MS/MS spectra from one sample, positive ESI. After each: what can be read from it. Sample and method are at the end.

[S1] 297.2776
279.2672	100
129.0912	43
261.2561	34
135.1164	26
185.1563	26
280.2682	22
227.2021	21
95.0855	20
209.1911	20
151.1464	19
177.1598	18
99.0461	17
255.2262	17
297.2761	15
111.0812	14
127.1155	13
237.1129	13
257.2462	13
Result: Composition C19H37O2+; not identified further. Estimated probability 1.00. RT = 8.0 min.
Fragment ions: 95.0855: C7H11+; 111.0812: C7H11O+; 129.0912: C7H13O2+; 135.1164: C10H15+; 209.1911: C14H25O+ (C5H12O lost); 257.2462: C16H33O2+ (C3H4 lost); 261.2561: C19H33+ (2 H2O lost); 279.2672: C19H35O+ (H2O lost); 297.2761: C19H37O2+ (precursor)

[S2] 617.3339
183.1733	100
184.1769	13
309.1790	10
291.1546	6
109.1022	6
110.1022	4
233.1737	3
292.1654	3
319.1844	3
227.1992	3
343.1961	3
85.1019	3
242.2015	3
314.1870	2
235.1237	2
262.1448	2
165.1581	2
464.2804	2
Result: Composition C28H57O10S2+; not identified further. Estimated probability 0.96. RT = 5.1 min.
Possible structures for C14H28O5S [2M+H]+ (probability): 2-dodecanoyloxyethanesulfonic acid, CCCCCCCCCCCC(=O)OCCS(=O)(=O)O 0.30; other 0.70
Fragment ions: 109.1022: C8H13+; 183.1733: C12H23O+

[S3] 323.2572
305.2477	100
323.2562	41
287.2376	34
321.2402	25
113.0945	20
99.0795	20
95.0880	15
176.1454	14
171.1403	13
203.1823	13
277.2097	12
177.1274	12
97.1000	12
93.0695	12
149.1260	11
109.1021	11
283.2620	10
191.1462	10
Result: Composition C20H35O3+; not identified further. Estimated probability 0.99. RT = 6.6 min.
Fragment ions: 93.0695: C7H9+; 97.1000: C7H13+; 99.0795: C6H11O+; 109.1021: C8H13+; 177.1274: C12H17O+; 287.2376: C20H31O+ (2 H2O lost); 305.2477: C20H33O2+ (H2O lost); 323.2562: C20H35O3+ (precursor)

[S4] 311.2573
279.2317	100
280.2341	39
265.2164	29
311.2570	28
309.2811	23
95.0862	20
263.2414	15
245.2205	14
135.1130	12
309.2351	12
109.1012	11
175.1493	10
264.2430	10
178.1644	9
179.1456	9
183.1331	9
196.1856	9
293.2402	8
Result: Composition C19H35O3+; not identified further. Estimated probability 0.93. RT = 7.3 min.
Fragment ions: 95.0862: C7H11+; 109.1012: C8H13+; 265.2164: C17H29O2+ (C2H6O lost); 279.2317: C18H31O2+ (CH4O lost); 311.2570: C19H35O3+ (precursor)

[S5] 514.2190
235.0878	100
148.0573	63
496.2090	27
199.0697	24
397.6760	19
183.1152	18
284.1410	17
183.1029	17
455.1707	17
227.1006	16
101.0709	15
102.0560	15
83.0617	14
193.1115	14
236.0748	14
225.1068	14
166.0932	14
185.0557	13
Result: Formula only (level 4): C24H28FN7O5, [M+H]+. RT = 1.9 min.
Fragment ions: 101.0709: C4H9N2O+; 102.0560: C4H8NO2+; 225.1068: C16H14F+; 455.1707: C23H24FN4O5+ (CH5N3 lost); 496.2090: C24H27FN7O4+ (H2O lost)

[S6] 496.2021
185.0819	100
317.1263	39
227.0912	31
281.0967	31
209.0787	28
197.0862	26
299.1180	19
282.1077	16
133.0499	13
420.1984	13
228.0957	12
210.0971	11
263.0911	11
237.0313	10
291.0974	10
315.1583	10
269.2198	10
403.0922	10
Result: Composition C20H34NO13+; not identified further. Estimated probability 0.98. RT = 2.3 min.
Fragment ions: 133.0499: C5H9O4+; 185.0819: C9H13O4+; 210.0971: C7H16NO6+; 227.0912: C11H15O5+; 263.0911: C14H15O5+; 315.1583: C19H23O4+

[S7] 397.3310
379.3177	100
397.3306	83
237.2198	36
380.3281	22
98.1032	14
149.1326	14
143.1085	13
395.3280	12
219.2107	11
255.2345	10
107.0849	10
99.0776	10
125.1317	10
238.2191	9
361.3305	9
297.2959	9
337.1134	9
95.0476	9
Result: Composition C24H45O4+; not identified further. Estimated probability 0.95. RT = 8.1 min.
Fragment ions: 107.0849: C8H11+; 125.1317: C9H17+; 149.1326: C11H17+; 219.2107: C16H27+; 237.2198: C16H29O+; 379.3177: C24H43O3+ (H2O lost); 397.3306: C24H45O4+ (precursor)

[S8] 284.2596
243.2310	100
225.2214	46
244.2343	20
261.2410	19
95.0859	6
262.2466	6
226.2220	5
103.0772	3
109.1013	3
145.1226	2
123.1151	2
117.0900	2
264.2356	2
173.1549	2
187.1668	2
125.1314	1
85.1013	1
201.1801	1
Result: Composition C17H34NO2+; not identified further. Estimated probability 0.94. RT = 7.3 min.
Fragment ions: 95.0859: C7H11+; 225.2214: C15H29O+ (C2H5NO lost); 243.2310: C15H31O2+ (C2H3N lost)

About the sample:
Sample origin: Homo sapiens
MS platform: maXis
Preparation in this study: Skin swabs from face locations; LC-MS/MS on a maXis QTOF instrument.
Sample: material: facial skin swab; treatment: Colgate facial cleanser; time: day 1, 4 hours after first use
Data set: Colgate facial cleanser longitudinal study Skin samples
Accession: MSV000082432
